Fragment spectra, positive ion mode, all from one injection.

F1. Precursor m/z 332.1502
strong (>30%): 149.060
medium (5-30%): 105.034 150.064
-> Diethylene glycol dibenzoate, O=C(OCCOCCOC(=O)c1ccccc1)c1ccccc1; C18H18O5, [M+NH4]+. No standard was run. Class: Benzene and substituted derivatives. RT = 0.8 min.
Ranked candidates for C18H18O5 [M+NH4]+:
Diethylene glycol dibenzoate, O=C(OCCOCCOC(=O)c1ccccc1)c1ccccc1 (0.97)
none of these (0.03)
Fragment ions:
105.034: C7H5O+ benzoyl
149.060: C9H9O2+

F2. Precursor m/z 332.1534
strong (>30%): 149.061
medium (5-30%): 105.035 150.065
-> Diethylene glycol dibenzoate, O=C(OCCOCCOC(=O)c1ccccc1)c1ccccc1; C18H18O5, [M+NH4]+. No standard was run. Class: Benzene and substituted derivatives. RT = 1.3 min.
Ranked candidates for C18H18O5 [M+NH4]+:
Diethylene glycol dibenzoate, O=C(OCCOCCOC(=O)c1ccccc1)c1ccccc1 (0.97)
none of these (0.03)
Fragment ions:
105.035: C7H5O+ benzoyl
149.061: C9H9O2+

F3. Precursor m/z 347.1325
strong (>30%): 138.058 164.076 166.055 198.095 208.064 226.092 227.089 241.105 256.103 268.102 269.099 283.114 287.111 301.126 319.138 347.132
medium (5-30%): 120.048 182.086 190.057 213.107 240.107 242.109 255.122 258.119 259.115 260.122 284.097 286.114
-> Best formula C19H20ClFN2O as [M+H]+; not identified further. RT = 2.8 min.
Fragment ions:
227.089: C15H12FO+
241.105: C16H14FO+
319.138: C18H21ClFN2+ (loss of CO)
347.132: C19H21ClFN2O+ precursor

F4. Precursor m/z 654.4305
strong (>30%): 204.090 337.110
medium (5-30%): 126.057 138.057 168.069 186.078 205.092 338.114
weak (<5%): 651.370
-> C35H60NO10+; most likely C35H59NO10 as [M+H]+. No structure assigned. Class: Steroids and steroid derivatives. RT = 5.1 min.
Ranked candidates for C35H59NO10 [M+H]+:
CC(=O)NC1C(OC2CC3CC(O)CCC3(C)C3CC(O)C4(C)C(C(C)CCCC(C)C(=O)O)CCC4C23)OC(CO)C(O)C1O (in silico) (0.07)
CC(=O)NC1C(OC2CCC3(C)C(C2)CC(O)C2C3CC(O)C3(C)C(C(C)CCCC(C)C(=O)O)CCC23)OC(CO)C(O)C1O (in silico) (0.05)
CC(=O)NC1C(OC2CC3C(C(O)CC4CC(O)CCC43C)C3CCC(C(C)CCCC(C)C(=O)O)C23C)OC(CO)C(O)C1O (in silico) (0.05)
none of these (0.83)
Fragment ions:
126.057: C6H8NO2+
138.057: C7H8NO2+
186.078: C8H12NO4+
337.110: C20H17O5+

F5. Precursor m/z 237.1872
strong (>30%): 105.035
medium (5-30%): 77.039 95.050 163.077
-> C15H25O2+; most likely C15H24O2 as [M+H]+. No structure assigned. RT = 5.2 min.
Fragment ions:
77.039: C6H5+
95.050: C6H7O+
105.035: C7H5O+

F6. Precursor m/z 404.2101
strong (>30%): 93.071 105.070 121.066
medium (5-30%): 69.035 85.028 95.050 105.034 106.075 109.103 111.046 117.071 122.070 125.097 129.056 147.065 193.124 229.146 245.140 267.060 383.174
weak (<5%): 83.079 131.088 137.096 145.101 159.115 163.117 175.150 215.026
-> C22H30NO6+; most likely C22H26O6 as [M+NH4]+. No structure assigned. RT = 5.4 min.
Ranked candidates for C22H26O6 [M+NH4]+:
Cc1ccc(C2OC3COC(c4ccc(C)cc4)OC3C(C(O)CO)O2)cc1 (0.47)
Cc1ccc(C2OCC(C(O)C(O)C3COC(c4ccc(C)cc4)O3)O2)cc1 (0.09)
Cc1ccccc1C1OC2COC(c3ccccc3C)OC2C(C(O)CO)O1 (0.04)
Cc1ccc(C2OCC(C3OC(c4ccc(C)cc4)OC3C(O)CO)O2)cc1 (0.03)
none of these (0.37)
Fragment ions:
69.035: C4H5O+
85.028: C4H5O2+
93.071: C7H9+
95.050: C6H7O+
105.034: C7H5O+
105.070: C8H9+
109.103: C8H13+
111.046: C6H7O2+
117.071: C9H9+
121.066: C8H9O+
125.097: C8H13O+
129.056: C6H9O3+
131.088: C10H11+
137.096: C9H13O+
145.101: C11H13+
147.065: C6H11O4+
175.150: C13H19+
193.124: C12H17O2+
245.140: C12H21O5+

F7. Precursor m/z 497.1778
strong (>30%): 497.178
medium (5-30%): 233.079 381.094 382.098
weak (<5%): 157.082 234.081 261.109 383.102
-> C25H30NaO9+; most likely C25H30O9 as [M+Na]+. No structure assigned. Class: Benzene and substituted derivatives. RT = 5.7 min.
Fragment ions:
261.109: C13H18NaO4+
381.094: C19H18NaO7+
497.178: C25H30NaO9+ precursor

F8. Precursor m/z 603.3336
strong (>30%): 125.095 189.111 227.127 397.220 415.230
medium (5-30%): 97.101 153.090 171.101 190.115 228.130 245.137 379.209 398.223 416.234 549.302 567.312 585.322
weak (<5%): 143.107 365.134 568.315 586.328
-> The ion is C30H51O12+. Another ion of the same compound would help confirm this. RT = 5.8 min.
Fragment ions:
97.101: C7H13+
125.095: C8H13O+
143.107: C8H15O2+
153.090: C9H13O2+
171.101: C9H15O3+
189.111: C9H17O4+
227.127: C12H19O4+
245.137: C12H21O5+
379.209: C21H31O6+
397.220: C21H33O7+
415.230: C21H35O8+
549.302: C30H45O9+ (loss of 3 H2O)
567.312: C30H47O10+ (loss of 2 H2O)
585.322: C30H49O11+ (loss of H2O)

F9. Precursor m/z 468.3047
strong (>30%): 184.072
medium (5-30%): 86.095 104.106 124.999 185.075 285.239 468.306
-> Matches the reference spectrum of LPC 14:0: C22H46NO7P, ion [M+H]+. The spectrum gives chain length, not branching or attachment site. RT = 5.9 min.
Fragment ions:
86.095: C5H12N+
104.106: C5H14NO+
124.999: C2H6O4P+
184.072: C5H15NO4P+
468.306: C22H47NO7P+ precursor

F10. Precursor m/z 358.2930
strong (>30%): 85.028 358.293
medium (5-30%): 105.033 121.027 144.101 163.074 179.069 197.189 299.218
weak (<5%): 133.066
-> The ion is C20H40NO4+. RT = 5.9 min.
Fragment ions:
85.028: C4H5O2+
105.033: C7H5O+
133.066: C9H9O+
144.101: C7H14NO2+
163.074: C10H11O2+
197.189: C13H25O+
358.293: C20H40NO4+ precursor

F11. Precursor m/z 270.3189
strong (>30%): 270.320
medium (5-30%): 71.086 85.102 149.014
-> The ion is C18H40N+. Class: Organonitrogen compounds. RT = 7.8 min.
Fragment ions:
71.086: C5H11+
85.102: C6H13+

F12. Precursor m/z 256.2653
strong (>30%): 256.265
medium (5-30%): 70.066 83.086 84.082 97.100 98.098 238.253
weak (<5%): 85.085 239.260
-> C16H34NO+; most likely C16H33NO as [M+H]+. No structure assigned. RT = 8.7 min.
Fragment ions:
70.066: C4H8N+
83.086: C6H11+
84.082: C5H10N+
97.100: C7H13+
98.098: C6H12N+
238.253: C16H32N+ (loss of H2O)
256.265: C16H34NO+ precursor

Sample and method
Species: Homo sapiens
Instrument: maXis
Preparation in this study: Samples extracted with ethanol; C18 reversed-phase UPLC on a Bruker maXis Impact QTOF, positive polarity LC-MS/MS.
Run details: clinical group: healthy late preterm infant; method: C18 RP-UPLC maXis Impact positive mode; material: feces
Accession: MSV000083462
